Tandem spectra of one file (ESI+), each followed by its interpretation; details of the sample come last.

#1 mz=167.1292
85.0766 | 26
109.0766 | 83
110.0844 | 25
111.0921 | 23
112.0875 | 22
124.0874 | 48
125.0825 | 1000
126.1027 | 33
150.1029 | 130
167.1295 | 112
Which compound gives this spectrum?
Likely formula C8H14N4 ([M+H]+, ion C8H15N4+). (p = 0.89). Retention time: 38 s.
Peak assignments: 109.0766 C6H9N2+ loss of C2H6N2; 124.0874 C6H10N3+ loss of C2H5N; 125.0825 C5H9N4+ loss of C3H6; 150.1029 C8H12N3+ loss of NH3; 167.1295 precursor

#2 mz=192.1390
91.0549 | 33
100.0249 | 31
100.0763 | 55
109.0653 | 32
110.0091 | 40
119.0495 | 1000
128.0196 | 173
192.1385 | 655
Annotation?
The ion is C12H18NO+. Class: Benzene and substituted derivatives. (p = 1.00). Retention time: 66 s.
Peak assignments: 100.0763 C5H10NO+ loss of C7H8; 119.0495 C8H7O+ loss of C4H11N; 192.1385 precursor

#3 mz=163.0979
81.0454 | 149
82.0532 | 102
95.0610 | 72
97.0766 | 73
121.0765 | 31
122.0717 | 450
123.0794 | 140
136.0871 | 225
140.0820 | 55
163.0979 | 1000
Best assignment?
The ion is C8H11N4+. (p = 1.00). Retention time: 34 s.
Peak assignments: 81.0454 C4H5N2+ loss of C4H6N2; 95.0610 C5H7N2+ loss of C3H4N2; 97.0766 C5H9N2+ loss of C3H2N2; 121.0765 C7H9N2+ loss of CH2N2; 122.0717 C6H8N3+ loss of C2H3N; 123.0794 C6H9N3+•; 136.0871 C7H10N3+ loss of HCN; 163.0979 precursor

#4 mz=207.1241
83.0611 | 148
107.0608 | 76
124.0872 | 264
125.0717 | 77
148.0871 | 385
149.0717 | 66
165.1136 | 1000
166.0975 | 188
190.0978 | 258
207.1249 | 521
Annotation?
The ion is C10H15N4O+. (p = 1.00). Retention time: 26 s.
Peak assignments: 83.0611 C4H7N2+; 107.0608 C6H7N2+; 124.0872 C6H10N3+ loss of C4H5NO; 125.0717 C6H9N2O+ loss of C4H6N2; 148.0871 C8H10N3+ loss of C2H5NO; 149.0717 C8H9N2O+ loss of C2H6N2; 165.1136 C8H13N4+ loss of C2H2O; 166.0975 C8H12N3O+ loss of C2H3N; 190.0978 C10H12N3O+ loss of NH3; 207.1249 precursor

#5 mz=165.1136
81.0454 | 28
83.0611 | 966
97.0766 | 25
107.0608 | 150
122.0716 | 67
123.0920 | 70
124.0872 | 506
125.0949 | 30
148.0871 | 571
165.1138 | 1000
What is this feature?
The ion is C8H13N4+. (p = 1.00). Retention time: 30 s.
Peak assignments: 83.0611 C4H7N2+ loss of C4H6N2; 107.0608 C6H7N2+ loss of C2H6N2; 122.0716 C6H8N3+ loss of C2H5N; 123.0920 C7H11N2+ loss of CH2N2; 124.0872 C6H10N3+ loss of C2H3N; 148.0871 C8H10N3+ loss of NH3; 165.1138 precursor

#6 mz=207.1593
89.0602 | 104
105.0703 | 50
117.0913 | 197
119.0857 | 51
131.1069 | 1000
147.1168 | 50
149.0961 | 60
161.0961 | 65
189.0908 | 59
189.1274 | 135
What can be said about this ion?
Likely formula C10H22O4 ([M+H]+, ion C10H23O4+). Class: Organooxygen compounds. (p = 0.97). Retention time: 44 s.
Peak assignments: 89.0602 C4H9O2+; 105.0703 C8H9+; 117.0913 C6H13O2+ loss of C4H10O2; 119.0857 C9H11+ loss of CH12O4; 131.1069 C7H15O2+ loss of C3H8O2

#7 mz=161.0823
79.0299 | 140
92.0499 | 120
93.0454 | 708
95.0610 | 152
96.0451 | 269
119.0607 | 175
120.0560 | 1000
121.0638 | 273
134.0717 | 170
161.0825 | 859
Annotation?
The ion is C8H9N4+. (p = 1.00). Retention time: 2 s.
Peak assignments: 79.0299 C4H3N2+ loss of C4H6N2; 92.0499 C6H6N+ loss of C2H3N3; 93.0454 C5H5N2+ loss of C3H4N2; 95.0610 C5H7N2+ loss of C3H2N2; 119.0607 C7H7N2+ loss of CH2N2; 120.0560 C6H6N3+ loss of C2H3N; 121.0638 C6H7N3+•; 134.0717 C7H8N3+ loss of HCN; 161.0825 precursor

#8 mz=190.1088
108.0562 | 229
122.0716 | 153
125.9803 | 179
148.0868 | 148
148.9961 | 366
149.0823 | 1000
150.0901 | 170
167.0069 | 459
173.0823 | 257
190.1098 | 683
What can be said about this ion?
The ion is C9H12N5+. (p = 0.97). Retention time: 38 s.
Peak assignments: 108.0562 C5H6N3+ loss of C4H6N2; 122.0716 C6H8N3+ loss of C3H4N2; 148.0868 C8H10N3+ loss of CH2N2; 149.0823 C7H9N4+ loss of C2H3N; 150.0901 C7H10N4+•; 173.0823 C9H9N4+ loss of NH3; 190.1098 precursor

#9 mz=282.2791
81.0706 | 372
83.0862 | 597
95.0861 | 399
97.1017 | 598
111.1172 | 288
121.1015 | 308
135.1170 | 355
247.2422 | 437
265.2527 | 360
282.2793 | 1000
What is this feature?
The ion is C18H36NO+. Class: Fatty Acyls. (p = 1.00). Retention time: 350 s.
Peak assignments: 81.0706 C6H9+; 83.0862 C6H11+; 95.0861 C7H11+; 97.1017 C7H13+; 111.1172 C8H15+; 121.1015 C9H13+; 135.1170 C10H15+; 247.2422 C18H31+ loss of H2O + NH3; 265.2527 C18H33O+ loss of NH3; 282.2793 precursor

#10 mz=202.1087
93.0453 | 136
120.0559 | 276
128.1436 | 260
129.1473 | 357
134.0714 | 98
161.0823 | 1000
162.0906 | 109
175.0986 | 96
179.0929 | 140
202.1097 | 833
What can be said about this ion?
The ion is C10H12N5+. (p = 0.98). Retention time: 31 s.
Peak assignments: 93.0453 C5H5N2+; 120.0559 C6H6N3+ loss of C4H6N2; 134.0714 C7H8N3+ loss of C3H4N2; 161.0823 C8H9N4+ loss of C2H3N; 162.0906 C8H10N4+•; 175.0986 C9H11N4+ loss of HCN; 202.1097 precursor

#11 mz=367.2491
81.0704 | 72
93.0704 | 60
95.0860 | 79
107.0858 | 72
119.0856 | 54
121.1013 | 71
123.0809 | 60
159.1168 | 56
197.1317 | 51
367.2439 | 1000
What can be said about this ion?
Unassigned. Retention time: 51 s.

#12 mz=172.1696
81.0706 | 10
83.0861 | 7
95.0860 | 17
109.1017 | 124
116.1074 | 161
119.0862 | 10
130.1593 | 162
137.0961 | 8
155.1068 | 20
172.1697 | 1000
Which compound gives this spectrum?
Likely formula C10H21NO ([M+H]+, ion C10H22NO+). (p = 0.97). Retention time: 49 s.
Peak assignments: 81.0706 C6H9+ loss of C4H13NO; 83.0861 C6H11+ loss of C4H11NO; 95.0860 C7H11+ loss of C3H11NO; 109.1017 C8H13+ loss of C2H9NO; 116.1074 C6H14NO+ loss of C4H8; 130.1593 C8H20N+ loss of C2H2O; 172.1697 precursor

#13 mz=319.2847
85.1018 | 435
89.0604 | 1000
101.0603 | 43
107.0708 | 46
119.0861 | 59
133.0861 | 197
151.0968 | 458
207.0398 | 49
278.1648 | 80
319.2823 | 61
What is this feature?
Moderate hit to Triethylene Glycol Monododecyl Ether, CCCCCCCCCCCCOCCOCCOCCO; C18H38O4 as [M+H]+. The formula is firmer than the structure. Branching and double-bond position are not determined by this spectrum. Retention time: 59 s.
Peak assignments: 85.1018 C6H13+; 107.0708 C4H11O3+; 151.0968 C6H15O4+; 319.2823 precursor

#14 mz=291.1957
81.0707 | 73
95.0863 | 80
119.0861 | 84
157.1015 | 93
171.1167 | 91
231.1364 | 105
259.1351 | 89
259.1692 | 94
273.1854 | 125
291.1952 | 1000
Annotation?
The ion is C18H27O3+. (p = 1.00). Retention time: 48 s.
Peak assignments: 81.0707 C6H9+; 95.0863 C7H11+; 119.0861 C9H11+; 157.1015 C12H13+; 171.1167 C13H15+; 273.1854 C18H25O2+ loss of H2O; 291.1952 precursor

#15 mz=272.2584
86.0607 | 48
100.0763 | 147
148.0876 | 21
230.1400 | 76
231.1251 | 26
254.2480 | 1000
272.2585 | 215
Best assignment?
Likely formula C16H33NO2 ([M+H]+, ion C16H34NO2+). (p = 0.80). Retention time: 23 s.
Ranked candidates for C16H33NO2 [M+H]+: 0.11 CCCCCCCCCCCCN1CCOC(O)C1 (in silico); 0.89 not listed
Peak assignments: 86.0607 C4H8NO+; 100.0763 C5H10NO+; 254.2480 C16H32NO+ loss of H2O; 272.2585 precursor

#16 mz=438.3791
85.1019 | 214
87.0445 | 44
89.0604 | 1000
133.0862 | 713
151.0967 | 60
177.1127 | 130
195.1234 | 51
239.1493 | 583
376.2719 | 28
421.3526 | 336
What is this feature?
Likely formula C23H48O6 ([M+NH4]+, ion C23H52NO6+). Class: Organooxygen compounds. (p = 0.98). Retention time: 63 s.
Ranked candidates for C23H48O6 [M+NH4]+: 0.30 2-[2-[2-[2-(2-tridecoxyethoxy)ethoxy]ethoxy]ethoxy]ethanol, CCCCCCCCCCCCCOCCOCCOCCOCCOCCO; 0.70 not listed
Peak assignments: 85.1019 C6H13+; 87.0445 C4H7O2+; 151.0967 C6H15O4+; 195.1234 C8H19O5+; 239.1493 C10H23O6+; 421.3526 C23H49O6+ loss of NH3

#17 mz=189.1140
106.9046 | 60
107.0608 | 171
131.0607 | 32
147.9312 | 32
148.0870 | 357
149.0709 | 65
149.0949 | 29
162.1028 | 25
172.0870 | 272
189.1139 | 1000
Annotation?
The ion is C10H13N4+. May be an in-source fragment. (p = 0.99). Retention time: 28 s.
Peak assignments: 107.0608 C6H7N2+ loss of C4H6N2; 131.0607 C8H7N2+ loss of C2H6N2; 148.0870 C8H10N3+ loss of C2H3N; 162.1028 C9H12N3+ loss of HCN; 172.0870 C10H10N3+ loss of NH3; 189.1139 precursor

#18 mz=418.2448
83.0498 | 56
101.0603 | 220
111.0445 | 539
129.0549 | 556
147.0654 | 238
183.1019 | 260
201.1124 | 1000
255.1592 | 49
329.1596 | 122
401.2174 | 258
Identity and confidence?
Formula C20H32O8, ion [M+NH4]+. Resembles (AA-BD)2 cylic (O=C1CCCCC(=O)OCCCCOC(=O)CCCCC(=O)OCCCCO1) but not peak for peak; possibly an isomer. Retention time: 51 s.
Peak assignments: 83.0498 C5H7O+; 101.0603 C5H9O2+; 111.0445 C6H7O2+; 129.0549 C6H9O3+; 147.0654 C6H11O4+; 183.1019 C10H15O3+; 201.1124 C10H17O4+; 401.2174 C20H33O8+ loss of NH3

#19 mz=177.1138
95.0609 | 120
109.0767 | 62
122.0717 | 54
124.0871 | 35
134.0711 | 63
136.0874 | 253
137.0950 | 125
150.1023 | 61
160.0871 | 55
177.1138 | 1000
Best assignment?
The ion is C9H13N4+. (p = 1.00). Retention time: 29 s.
Peak assignments: 95.0609 C5H7N2+ loss of C4H6N2; 109.0767 C6H9N2+ loss of C3H4N2; 122.0717 C6H8N3+ loss of C3H5N; 124.0871 C6H10N3+ loss of C3H3N; 134.0711 C7H8N3+ loss of C2H5N; 136.0874 C7H10N3+ loss of C2H3N; 137.0950 C7H11N3+•; 150.1023 C8H12N3+ loss of HCN; 160.0871 C9H10N3+ loss of NH3; 177.1138 precursor

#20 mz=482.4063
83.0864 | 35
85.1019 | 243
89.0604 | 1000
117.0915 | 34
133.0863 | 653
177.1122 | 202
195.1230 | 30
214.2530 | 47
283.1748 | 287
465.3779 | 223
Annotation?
Likely formula C25H52O7 ([M+NH4]+, ion C25H56NO7+). Class: Organooxygen compounds. (p = 0.98). Retention time: 62 s.
Ranked candidates for C25H52O7 [M+NH4]+: 0.30 CCCCCCCCCCCCCOCCOCCOCCOCCOCCOCCO; 0.09 CC(C)CCCCCCCCCCOCCOCCOCCOCCOCCOCCO; 0.61 not listed
Peak assignments: 85.1019 C6H13+; 214.2530 C14H32N+

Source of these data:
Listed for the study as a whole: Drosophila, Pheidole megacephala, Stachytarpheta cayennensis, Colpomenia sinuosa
MS platform: Q Exactive
Material: seawater dissolved organic matter
Latitude and longitude as deposited: 21.62 N, 158.02 W
Extract: methanol (100%)
Method: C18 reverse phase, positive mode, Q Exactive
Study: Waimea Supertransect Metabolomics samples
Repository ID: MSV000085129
